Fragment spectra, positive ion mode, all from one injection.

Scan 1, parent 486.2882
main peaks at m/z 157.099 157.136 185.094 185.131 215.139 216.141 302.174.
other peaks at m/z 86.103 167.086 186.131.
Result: C22H40N5O7+; most likely C22H39N5O7 as [M+H]+. No structure assigned. Estimated probability 0.95. Elutes at 185 s.
Peak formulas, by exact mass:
  m/z 215.139 C10H19N2O3+
  m/z 185.094 C11H11N3+•
  m/z 167.086 C13H11+
Structure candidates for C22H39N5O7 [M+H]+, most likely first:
  CC(C)CC(N)C(=O)NC(C)C(=O)NC(CO)C(=O)N1CCCC1C(=O)NC(C(=O)O)C(C)C (in silico), p=0.09
  CC(C)CC(NC(=O)C(C)N)C(=O)NC(CO)C(=O)N1CCCC1C(=O)NC(C(=O)O)C(C)C (in silico), p=0.03
  not listed, p=0.88

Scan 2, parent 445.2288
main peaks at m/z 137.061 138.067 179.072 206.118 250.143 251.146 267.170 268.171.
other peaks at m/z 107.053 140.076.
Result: C24H33N2O6+; most likely C24H32N2O6 as [M+H]+. No structure assigned. Estimated probability 0.93. Elutes at 235 s.
Peak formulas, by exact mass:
  m/z 267.170 C14H23N2O3+ (C10H10O3 lost)
  m/z 250.143 C14H20NO3+ (C10H13NO3 lost)
  m/z 206.118 C12H16NO2+
  m/z 179.072 C10H11O3+
Structure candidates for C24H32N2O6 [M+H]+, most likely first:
  JBIR-94, COc1cc(CCC(=O)NCCCCNC(=O)CCc2ccc(O)c(OC)c2)ccc1O, p=0.49
  not listed, p=0.51

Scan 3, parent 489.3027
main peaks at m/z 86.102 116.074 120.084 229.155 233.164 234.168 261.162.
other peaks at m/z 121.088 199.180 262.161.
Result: Composition C26H41N4O5+; not identified further. Estimated probability 1.00. Elutes at 245 s.
Peak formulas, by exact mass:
  m/z 261.162 C15H21N2O2+
  m/z 233.164 C14H21N2O+
  m/z 229.155 C11H21N2O3+

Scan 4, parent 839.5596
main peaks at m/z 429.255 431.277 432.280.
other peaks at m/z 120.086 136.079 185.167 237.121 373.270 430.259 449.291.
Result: Composition C48H80NaO10+; not identified further. Estimated probability 0.98. Elutes at 320 s.
Peak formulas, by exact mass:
  m/z 373.270 C22H38NaO3+

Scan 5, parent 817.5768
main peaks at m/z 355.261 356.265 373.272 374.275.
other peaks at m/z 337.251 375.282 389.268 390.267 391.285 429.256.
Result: Composition C48H81O10+; not identified further. Estimated probability 1.00. Elutes at 323 s.
Peak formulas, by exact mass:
  m/z 429.256 C33H33+
  m/z 391.285 C24H39O4+
  m/z 389.268 C24H37O4+
  m/z 373.272 C24H37O3+
  m/z 355.261 C24H35O2+
  m/z 337.251 C24H33O+
Structure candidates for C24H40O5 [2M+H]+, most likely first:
  cholic acid, CC(CCC(=O)O)C1CCC2C3C(O)CC4CC(O)CCC4(C)C3CC(O)C12C, p=0.30
  not listed, p=0.70

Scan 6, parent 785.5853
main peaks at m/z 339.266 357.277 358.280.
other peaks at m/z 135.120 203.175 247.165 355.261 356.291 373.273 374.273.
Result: Composition C48H81O8+; not identified further. Estimated probability 0.97. Elutes at 336 s.
Peak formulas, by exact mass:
  m/z 373.273 C24H37O3+
  m/z 357.277 C24H37O2+
  m/z 355.261 C24H35O2+
  m/z 339.266 C24H35O+

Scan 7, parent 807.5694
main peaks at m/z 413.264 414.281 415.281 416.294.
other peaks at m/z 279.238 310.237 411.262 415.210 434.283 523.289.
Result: Composition C48H80NaO8+; not identified further. Estimated probability 0.93. Elutes at 342 s.
Peak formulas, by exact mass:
  m/z 415.281 C24H40NaO4+
  m/z 413.264 C24H38NaO4+

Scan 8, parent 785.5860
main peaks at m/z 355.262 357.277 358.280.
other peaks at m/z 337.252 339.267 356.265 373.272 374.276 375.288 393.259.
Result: Composition C48H81O8+; not identified further. Estimated probability 1.00. Elutes at 375 s.
Peak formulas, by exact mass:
  m/z 375.288 C24H39O3+
  m/z 373.272 C24H37O3+
  m/z 357.277 C24H37O2+
  m/z 355.262 C24H35O2+
  m/z 339.267 C24H35O+
  m/z 337.252 C24H33O+

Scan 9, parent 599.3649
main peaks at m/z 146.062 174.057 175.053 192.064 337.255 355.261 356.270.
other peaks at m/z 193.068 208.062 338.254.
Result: C34H51N2O7+; most likely C34H47NO7 as [M+NH4]+. No structure assigned. Estimated probability 0.93. Elutes at 381 s.
Peak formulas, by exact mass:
  m/z 338.254 C16H36NO6+
  m/z 337.255 C24H33O+
  m/z 208.062 C10H10NO4+
  m/z 174.057 C10H8NO2+
Structure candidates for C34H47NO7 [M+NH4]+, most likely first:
  CC(CCC(=O)O)C1CCC2C3C(O)CC4CC(OC(=O)CC5C(=O)Nc6ccccc65)CCC4(C)C3CC(O)C12C (in silico), p=0.15
  not listed, p=0.85

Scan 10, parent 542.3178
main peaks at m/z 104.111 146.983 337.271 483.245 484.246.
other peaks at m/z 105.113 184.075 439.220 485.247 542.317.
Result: C26H50NNaO7P+; most likely C26H50NO7P as [M+Na]+. No structure assigned. Estimated probability 0.99. Elutes at 382 s.
Peak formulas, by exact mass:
  m/z 542.317 C26H50NNaO7P+ (precursor)
  m/z 484.246 C22H40NNaO7P+ (C4H10 lost)
  m/z 483.245 C23H41NaO7P+ (C3H9N lost)
  m/z 439.220 C21H37NaO6P+ (C5H13NO lost)
  m/z 337.271 C19H38NaO3+
  m/z 184.075 C12H10NO+
  m/z 146.983 C2H5NaO4P+

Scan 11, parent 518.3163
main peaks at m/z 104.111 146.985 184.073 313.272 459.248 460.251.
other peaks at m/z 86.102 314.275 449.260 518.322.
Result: [M+Na]+ of LPC 16:0, C24H50NO7P. Estimated probability 0.95. Elutes at 396 s.
Peak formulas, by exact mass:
  m/z 518.322 C24H50NNaO7P+ (precursor)
  m/z 459.248 C21H41NaO7P+ (C3H9N lost)
  m/z 313.272 C19H37O3+
  m/z 146.985 C4H4O4P+

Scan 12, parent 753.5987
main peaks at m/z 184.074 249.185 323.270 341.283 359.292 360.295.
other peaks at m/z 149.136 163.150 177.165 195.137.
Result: Composition C48H81O6+; not identified further. Likely class: Steroids and steroid derivatives. Estimated probability 1.00. Elutes at 433 s.
Peak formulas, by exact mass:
  m/z 359.292 C24H39O2+
  m/z 341.283 C24H37O+
  m/z 249.185 C16H25O2+
  m/z 195.137 C12H19O2+
  m/z 184.074 C9H12O4+•
  m/z 177.165 C13H21+

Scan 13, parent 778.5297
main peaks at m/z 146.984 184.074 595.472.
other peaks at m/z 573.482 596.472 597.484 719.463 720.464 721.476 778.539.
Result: [M+H]+ of PC 36:6, C44H76NO8P. Estimated probability 0.99. Elutes at 525 s.
Peak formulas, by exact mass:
  m/z 778.539 C44H77NO8P+ (precursor)
  m/z 719.463 C41H68O8P+ (C3H9N lost)
  m/z 184.074 C5H15NO4P+
  m/z 146.984 C4H4O4P+

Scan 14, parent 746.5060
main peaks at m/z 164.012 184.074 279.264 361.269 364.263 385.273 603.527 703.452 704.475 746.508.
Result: Composition C41H74NNaO7P+; not identified further. Another ion of the same compound would help confirm this. Estimated probability 0.94. Elutes at 529 s.
Peak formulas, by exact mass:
  m/z 746.508 C41H74NNaO7P+ (precursor)
  m/z 704.475 C39H70NaO7P+•
  m/z 703.452 C38H67NNaO7P+•

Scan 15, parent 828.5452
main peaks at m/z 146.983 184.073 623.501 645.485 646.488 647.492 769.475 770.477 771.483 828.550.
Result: Composition C46H80NNaO8P+; not identified further. Estimated probability 0.98. Elutes at 531 s.
Peak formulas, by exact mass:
  m/z 828.550 C46H80NNaO8P+ (precursor)
  m/z 769.475 C43H71NaO8P+ (C3H9N lost)
  m/z 146.983 C4H4O4P+

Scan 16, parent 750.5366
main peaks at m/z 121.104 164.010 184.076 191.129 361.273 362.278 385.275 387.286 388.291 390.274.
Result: Composition C43H77NO7P+; not identified further. Estimated probability 0.99. Elutes at 554 s.
Peak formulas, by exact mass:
  m/z 390.274 C24H38O4+•
  m/z 361.273 C23H37O3+
  m/z 191.129 C9H19O4+
  m/z 184.076 C12H10NO+
  m/z 164.010 C4H7NO4P+

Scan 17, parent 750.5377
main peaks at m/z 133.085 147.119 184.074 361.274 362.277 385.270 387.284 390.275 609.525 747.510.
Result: Composition C43H77NO7P+; not identified further. Estimated probability 0.99. Elutes at 557 s.
Peak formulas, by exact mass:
  m/z 609.525 C41H69O3+ (C2H8NO4P lost)
  m/z 390.275 C20H41NO4P+
  m/z 385.270 C18H42O6P+
  m/z 361.274 C23H37O3+
  m/z 184.074 C5H15NO4P+

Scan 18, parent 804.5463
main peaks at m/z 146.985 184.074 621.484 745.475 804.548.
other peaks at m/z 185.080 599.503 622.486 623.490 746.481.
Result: Composition C44H80NNaO8P+; not identified further. Likely class: Glycerophospholipids. Estimated probability 0.98. Elutes at 566 s.
Peak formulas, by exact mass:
  m/z 745.475 C41H71NaO8P+ (C3H9N lost)
  m/z 146.985 C4H4O4P+

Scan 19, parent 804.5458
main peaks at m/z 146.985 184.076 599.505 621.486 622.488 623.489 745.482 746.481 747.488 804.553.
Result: Composition C44H80NNaO8P+; not identified further. Estimated probability 0.98. Elutes at 572 s.
Peak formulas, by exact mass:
  m/z 745.482 C41H71NaO8P+ (C3H9N lost)
  m/z 184.076 C12H10NO+
  m/z 146.985 C4H4O4P+

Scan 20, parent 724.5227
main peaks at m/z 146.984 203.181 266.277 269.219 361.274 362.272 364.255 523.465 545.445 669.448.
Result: Composition C41H75NO7P+; not identified further. Likely class: Glycerophospholipids. Estimated probability 0.99. Elutes at 586 s.
Peak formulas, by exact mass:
  m/z 362.272 C22H36NO3+
  m/z 361.274 C23H37O3+
  m/z 203.181 C15H23+
  m/z 146.984 C4H4O4P+

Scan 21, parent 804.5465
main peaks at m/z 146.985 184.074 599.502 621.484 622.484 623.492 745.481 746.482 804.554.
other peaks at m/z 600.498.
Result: Composition C44H80NNaO8P+; not identified further. Likely class: Glycerophospholipids. Estimated probability 0.98. Elutes at 604 s.
Peak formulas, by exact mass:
  m/z 804.554 C44H80NNaO8P+ (precursor)
  m/z 745.481 C41H71NaO8P+ (C3H9N lost)
  m/z 146.985 C4H4O4P+

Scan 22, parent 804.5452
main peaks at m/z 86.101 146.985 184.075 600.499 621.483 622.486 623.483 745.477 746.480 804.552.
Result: Composition C44H80NNaO8P+; not identified further. Estimated probability 0.98. Elutes at 606 s.
Peak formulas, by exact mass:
  m/z 804.552 C44H80NNaO8P+ (precursor)
  m/z 745.477 C41H71NaO8P+ (C3H9N lost)
  m/z 184.075 C12H10NO+
  m/z 146.985 C4H4O4P+

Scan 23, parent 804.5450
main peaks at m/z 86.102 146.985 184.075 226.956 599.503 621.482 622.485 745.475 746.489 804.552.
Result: Composition C44H80NNaO8P+; not identified further. Estimated probability 0.98. Elutes at 635 s.
Peak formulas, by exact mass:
  m/z 804.552 C44H80NNaO8P+ (precursor)
  m/z 746.489 C41H72NaO8P+•
  m/z 745.475 C41H71NaO8P+ (C3H9N lost)
  m/z 146.985 C4H4O4P+

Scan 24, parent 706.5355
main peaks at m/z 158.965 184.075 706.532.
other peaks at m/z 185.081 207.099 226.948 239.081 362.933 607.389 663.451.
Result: PC 30:0, C38H76NO8P, [M+H]+; phosphatidylcholine by its class-specific fragments. Elutes at 639 s.
Peak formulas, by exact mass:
  m/z 706.532 C38H77NO8P+ (precursor)
  m/z 185.081 C9H13O4+
  m/z 184.075 C5H15NO4P+

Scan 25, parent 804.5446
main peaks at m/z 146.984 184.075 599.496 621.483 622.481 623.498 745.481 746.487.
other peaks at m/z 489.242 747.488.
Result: Composition C44H80NNaO8P+; not identified further. Estimated probability 0.98. Elutes at 788 s.
Peak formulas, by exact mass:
  m/z 745.481 C41H71NaO8P+ (C3H9N lost)
  m/z 146.984 C4H4O4P+

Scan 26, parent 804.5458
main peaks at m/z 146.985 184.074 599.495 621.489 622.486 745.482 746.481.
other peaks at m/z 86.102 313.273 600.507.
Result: Composition C44H80NNaO8P+; not identified further. Estimated probability 0.98. Elutes at 790 s.
Peak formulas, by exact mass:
  m/z 745.482 C41H71NaO8P+ (C3H9N lost)
  m/z 600.507 C33H72NNaO4P+
  m/z 313.273 C19H37O3+
  m/z 146.985 C4H4O4P+

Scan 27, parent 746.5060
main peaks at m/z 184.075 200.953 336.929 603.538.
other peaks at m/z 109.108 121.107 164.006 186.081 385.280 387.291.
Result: Best ion formula, uncertain: C43H73NO7P+. Likely class: Glycerophospholipids. Estimated probability 0.74. Elutes at 794 s.
Peak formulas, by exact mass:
  m/z 603.538 C39H71O4+ (C4H2NO3P lost)
  m/z 387.291 C25H39O3+

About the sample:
Organism or sample type: Mus musculus
MS platform: maXis 4G
Run details: material: feces; treatment: PLT bile acid gavage; extract: methanol-water (7:3)
Study: Bile acids gavage experiment
